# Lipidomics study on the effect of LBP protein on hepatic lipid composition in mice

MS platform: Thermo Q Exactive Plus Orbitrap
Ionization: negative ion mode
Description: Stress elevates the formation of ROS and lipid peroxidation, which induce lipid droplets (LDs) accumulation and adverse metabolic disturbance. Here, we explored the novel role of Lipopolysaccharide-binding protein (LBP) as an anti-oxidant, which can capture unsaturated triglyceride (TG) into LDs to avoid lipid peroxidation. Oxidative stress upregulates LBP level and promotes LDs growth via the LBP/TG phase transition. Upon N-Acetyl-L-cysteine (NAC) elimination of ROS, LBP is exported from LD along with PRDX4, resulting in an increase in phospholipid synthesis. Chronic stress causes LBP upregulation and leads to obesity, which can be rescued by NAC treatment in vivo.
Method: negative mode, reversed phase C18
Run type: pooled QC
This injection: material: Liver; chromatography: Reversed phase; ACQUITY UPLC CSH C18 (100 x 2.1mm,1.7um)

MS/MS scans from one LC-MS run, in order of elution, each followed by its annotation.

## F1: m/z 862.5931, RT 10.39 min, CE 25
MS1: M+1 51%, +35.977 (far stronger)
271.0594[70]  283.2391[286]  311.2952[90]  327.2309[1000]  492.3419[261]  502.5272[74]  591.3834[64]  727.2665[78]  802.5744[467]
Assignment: Ion C49H85NO9P-, likely [M+HCOO]- of C48H84NO7P; structure open. Likely class: Glycerophospholipids.
Peak assignments: 271.0594: C15H11O5-; 327.2309: C22H31O2-; 492.3419: C25H51NO6P-

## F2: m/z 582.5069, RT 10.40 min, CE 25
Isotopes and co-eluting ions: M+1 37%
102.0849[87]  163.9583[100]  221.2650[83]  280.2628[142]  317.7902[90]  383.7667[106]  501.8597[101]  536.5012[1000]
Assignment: The ion is C35H68NO5-. Likely class: Sphingolipids.
Peak assignments: 280.2628: C18H34NO-; 536.5012: C34H66NO3- (loss of CH2O2)

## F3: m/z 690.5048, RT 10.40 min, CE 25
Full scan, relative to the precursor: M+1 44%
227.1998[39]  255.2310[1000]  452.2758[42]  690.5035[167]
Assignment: Lipid: PE 16:0_16:0 (C37H74NO8P, [M-H]-). Branching and the place of the chain on the backbone are not determined.
Peak assignments: 255.2310: C16H31O2-; 452.2758: C21H43NO7P-; 690.5035: C37H73NO8P- (precursor)

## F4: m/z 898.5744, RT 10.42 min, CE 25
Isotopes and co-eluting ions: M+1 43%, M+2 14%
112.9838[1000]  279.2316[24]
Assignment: The ion is C46H86NNaO12P-. This ion alone may not settle the call.
Peak assignments: 112.9838: C2H2NaO4-

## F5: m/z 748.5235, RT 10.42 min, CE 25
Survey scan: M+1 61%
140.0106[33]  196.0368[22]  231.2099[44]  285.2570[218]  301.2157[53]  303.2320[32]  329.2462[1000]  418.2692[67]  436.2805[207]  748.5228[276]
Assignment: Ion C43H75NO7P-, likely [M-H]- of C43H76NO7P; structure open. Likely class: Glycerophospholipids.
Peak assignments: 231.2099: C17H27-; 285.2570: C21H33-; 301.2157: C20H29O2-; 329.2462: C22H33O2-; 418.2692: C21H41NO5P-; 436.2805: C21H43NO6P-; 748.5228: C43H75NO7P- (precursor)

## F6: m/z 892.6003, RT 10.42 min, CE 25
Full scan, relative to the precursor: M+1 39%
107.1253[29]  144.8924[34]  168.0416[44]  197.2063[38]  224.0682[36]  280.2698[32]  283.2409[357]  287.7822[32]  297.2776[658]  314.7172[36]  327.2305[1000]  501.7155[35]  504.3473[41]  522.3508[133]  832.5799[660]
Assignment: Level 3: PC 19:0_22:6 | C49H86NO8P | [M+HCOO]-. Double-bond positions are not determined.
Peak assignments: 168.0416: C4H11NO4P-; 283.2409: C21H31-; 297.2776: C19H37O2-; 327.2305: C22H31O2-; 522.3508: C26H53NO7P-; 832.5799: C48H83NO8P- (loss of C2H4O2)

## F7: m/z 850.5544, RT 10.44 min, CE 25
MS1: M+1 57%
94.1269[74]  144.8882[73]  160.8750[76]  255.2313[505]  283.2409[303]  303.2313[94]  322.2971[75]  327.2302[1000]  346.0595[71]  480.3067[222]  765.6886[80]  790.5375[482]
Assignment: Level 3: PC 16:0_22:6 | C46H80NO8P | [M+HCOO]-. Chain lengths come from the fragments; sn-positions and double-bond positions are open.
Peak assignments: 255.2313: C16H31O2-; 283.2409: C21H31-; 303.2313: C20H31O2-; 327.2302: C22H31O2-; 480.3067: C23H47NO7P-

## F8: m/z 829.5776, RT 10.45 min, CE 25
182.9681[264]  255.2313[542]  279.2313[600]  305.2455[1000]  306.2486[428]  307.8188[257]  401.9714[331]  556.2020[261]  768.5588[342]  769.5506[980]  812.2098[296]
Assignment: Unknown.
